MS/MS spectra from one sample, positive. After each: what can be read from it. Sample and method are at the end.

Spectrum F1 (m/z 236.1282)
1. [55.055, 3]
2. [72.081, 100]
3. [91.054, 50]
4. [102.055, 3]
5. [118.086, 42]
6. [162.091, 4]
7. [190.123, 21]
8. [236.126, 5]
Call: C13H17NO3, [M+H]+, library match (level 2). SMILES CC(C)C(NC(=O)Cc1ccccc1)C(=O)O No standard was run, so an isomer is possible. RT = 3.7 min.
Assigned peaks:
  190.123 C12H16NO+ (CH2O2 lost)
  118.086 C5H12NO2+
  91.054 C7H7+ benzyl/tropylium
  72.081 C4H10N+ valine immonium
  55.055 C4H7+

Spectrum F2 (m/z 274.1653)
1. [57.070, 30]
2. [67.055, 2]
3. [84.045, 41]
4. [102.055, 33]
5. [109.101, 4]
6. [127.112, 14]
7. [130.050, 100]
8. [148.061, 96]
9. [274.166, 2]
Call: Glu-C8:0, C13H23NO5, [M+H]+, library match (level 2). SMILES O=C(O)CCC(NC(=O)CCCCCCC)C(=O)O. RT = 4.0 min.
Assigned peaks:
  274.166 C13H24NO5+ (precursor)
  148.061 C5H10NO4+
  130.050 C5H8NO3+
  127.112 C8H15O+
  109.101 C8H13+
  102.055 C4H8NO2+
  84.045 C4H6NO+
  67.055 C5H7+
  57.070 C4H9+

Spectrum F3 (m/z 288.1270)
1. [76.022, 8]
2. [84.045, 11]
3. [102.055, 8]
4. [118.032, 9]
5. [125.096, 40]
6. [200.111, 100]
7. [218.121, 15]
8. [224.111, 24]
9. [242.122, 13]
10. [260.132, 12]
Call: Likely formula C13H21NO4S ([M+H]+, ion C13H22NO4S+). Class: Carboxylic acids and derivatives. RT = 3.9 min.
Assigned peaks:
  260.132 C12H22NO3S+ (CO lost)
  242.122 C12H20NO2S+ (CH2O2 lost)
  224.111 C12H18NOS+ (CH2O2 + H2O lost)
  218.121 C10H20NO2S+ (C3H2O2 lost)
  200.111 C10H18NOS+ (C3H4O3 lost)
  125.096 C8H13O+
  118.032 C4H8NOS+
  102.055 C4H8NO2+
  84.045 C4H6NO+
  76.022 C2H6NS+

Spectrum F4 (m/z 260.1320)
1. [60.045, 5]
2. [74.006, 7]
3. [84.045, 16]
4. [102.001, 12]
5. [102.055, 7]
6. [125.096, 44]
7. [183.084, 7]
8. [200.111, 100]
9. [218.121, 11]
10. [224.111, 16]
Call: Composition C12H22NO3S+; not identified further. RT = 3.9 min.
Assigned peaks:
  224.111 C12H18NOS+ (2 H2O lost)
  218.121 C10H20NO2S+ (C2H2O lost)
  200.111 C10H18NOS+ (C2H4O2 lost)
  183.084 C10H15OS+ (C2H7NO2 lost)
  125.096 C8H13O+
  102.055 C4H8NO2+
  102.001 C3H4NOS+
  84.045 C4H6NO+
  74.006 C2H4NS+
  60.045 C2H6NO+

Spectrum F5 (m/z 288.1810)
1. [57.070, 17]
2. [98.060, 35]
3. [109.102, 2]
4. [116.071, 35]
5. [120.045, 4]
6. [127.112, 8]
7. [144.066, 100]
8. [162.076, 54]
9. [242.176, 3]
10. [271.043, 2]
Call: Likely formula C14H25NO5 ([M+H]+, ion C14H26NO5+). Class: Carboxylic acids and derivatives. RT = 4.1 min.
Ranked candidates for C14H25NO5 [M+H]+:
  aminoadipic-acid-C8:0, CCCCCCCC(=O)NC(CCCC(=O)O)C(=O)O (in silico) (0.11)
  not listed (0.89)
Assigned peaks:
  162.076 C6H12NO4+
  144.066 C6H10NO3+
  127.112 C8H15O+
  116.071 C5H10NO2+
  98.060 C5H8NO+
  57.070 C4H9+

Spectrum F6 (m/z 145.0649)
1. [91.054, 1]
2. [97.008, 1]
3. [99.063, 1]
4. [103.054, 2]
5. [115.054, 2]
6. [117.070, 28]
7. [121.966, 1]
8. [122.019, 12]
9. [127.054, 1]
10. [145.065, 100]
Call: Composition C10H9O+; not identified further. RT = 4.1 min.
Assigned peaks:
  145.065 C10H9O+ (precursor)
  117.070 C9H9+ (CO lost)
  115.054 C9H7+ (CH2O lost)
  103.054 C8H7+ (C2H2O lost)

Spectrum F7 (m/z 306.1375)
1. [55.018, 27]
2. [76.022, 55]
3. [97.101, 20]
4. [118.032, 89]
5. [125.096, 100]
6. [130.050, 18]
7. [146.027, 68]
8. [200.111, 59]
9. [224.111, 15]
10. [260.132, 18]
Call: Likely formula C13H23NO5S ([M+H]+, ion C13H24NO5S+). Class: Carboxylic acids and derivatives. RT = 3.9 min.
Assigned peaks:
  260.132 C12H22NO3S+ (CH2O2 lost)
  224.111 C12H18NOS+ (CH6O4 lost)
  200.111 C10H18NOS+
  146.027 C5H8NO2S+
  130.050 C5H8NO3+
  125.096 C8H13O+
  118.032 C4H8NOS+
  97.101 C7H13+
  76.022 C2H6NS+
  55.018 C3H3O+

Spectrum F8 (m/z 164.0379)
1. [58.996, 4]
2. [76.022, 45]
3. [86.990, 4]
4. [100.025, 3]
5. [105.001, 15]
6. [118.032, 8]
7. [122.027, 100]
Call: C5H9NO3S, seen as [M+H]+. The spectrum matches N-acetyl-l-cysteine, OC(=O)C(CS)N=C(C)O (MSI level 2). RT = 3.8 min.
Assigned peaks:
  122.027 C3H8NO2S+ (C2H2O lost)
  118.032 C4H8NOS+ (CH2O2 lost)
  105.001 C3H5O2S+ (C2H5NO lost)
  86.990 C3H3OS+ (C2H7NO2 lost)
  76.022 C2H6NS+ (C3H4O3 lost)
  58.996 C2H3S+

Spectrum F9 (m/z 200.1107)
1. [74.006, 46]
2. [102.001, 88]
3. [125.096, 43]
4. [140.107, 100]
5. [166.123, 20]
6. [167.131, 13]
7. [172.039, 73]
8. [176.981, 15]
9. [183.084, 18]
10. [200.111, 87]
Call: Composition C10H18NOS+; not identified further. RT = 3.9 min.
Assigned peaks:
  200.111 C10H18NOS+ (precursor)
  183.084 C10H15OS+ (NH3 lost)
  166.123 C10H16NO+ (H2S lost)
  140.107 C8H14NO+ (C2H4S lost)
  125.096 C8H13O+ (C2H5NS lost)
  102.001 C3H4NOS+ (C7H14 lost)
  74.006 C2H4NS+

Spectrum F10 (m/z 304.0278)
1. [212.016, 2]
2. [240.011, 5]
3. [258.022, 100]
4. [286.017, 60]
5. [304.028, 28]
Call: Likely formula C14H9NO5S ([M+H]+, ion C14H10NO5S+). RT = 3.7 min.
Assigned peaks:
  304.028 C14H10NO5S+ (precursor)
  286.017 C14H8NO4S+ (H2O lost)
  258.022 C13H8NO3S+ (CH2O2 lost)

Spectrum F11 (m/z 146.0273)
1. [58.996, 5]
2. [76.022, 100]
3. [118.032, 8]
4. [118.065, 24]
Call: Composition C5H8NO2S+; not identified further. RT = 3.9 min.
Ranked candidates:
  N-acetyl-l-cysteine, CC(=O)NC(CS)C(=O)O as [M+H-H2O]+ (0.17)
  2-methyl-4-(sulfanylmethyl)-4H-1,3-oxazol-5-one, CC1=NC(CS)C(=O)O1 as [M+H]+ (0.05)
  not listed (0.78)
Assigned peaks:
  118.032 C4H8NOS+ (CO lost)
  76.022 C2H6NS+ (C3H2O2 lost)
  58.996 C2H3S+ (C3H5NO2 lost)

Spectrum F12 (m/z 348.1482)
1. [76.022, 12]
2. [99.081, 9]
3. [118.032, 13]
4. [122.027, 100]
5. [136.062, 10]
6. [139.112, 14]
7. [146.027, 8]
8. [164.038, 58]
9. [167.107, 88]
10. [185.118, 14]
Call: Likely formula C15H25NO6S ([M+H]+, ion C15H26NO6S+). Class: Carboxylic acids and derivatives. RT = 3.9 min.
Assigned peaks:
  185.118 C10H17O3+
  167.107 C10H15O2+
  164.038 C5H10NO3S+
  146.027 C5H8NO2S+
  139.112 C9H15O+
  122.027 C3H8NO2S+
  118.032 C4H8NOS+
  99.081 C6H11O+
  76.022 C2H6NS+

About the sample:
Species named by the depositors: Bacteria
Mass spectrometer: Q Exactive
Preparation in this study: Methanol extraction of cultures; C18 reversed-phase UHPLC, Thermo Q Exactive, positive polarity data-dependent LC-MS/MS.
Sample metadata: treatment: iron added; strain: JB182
Project: Cheese culture extracts 20190516
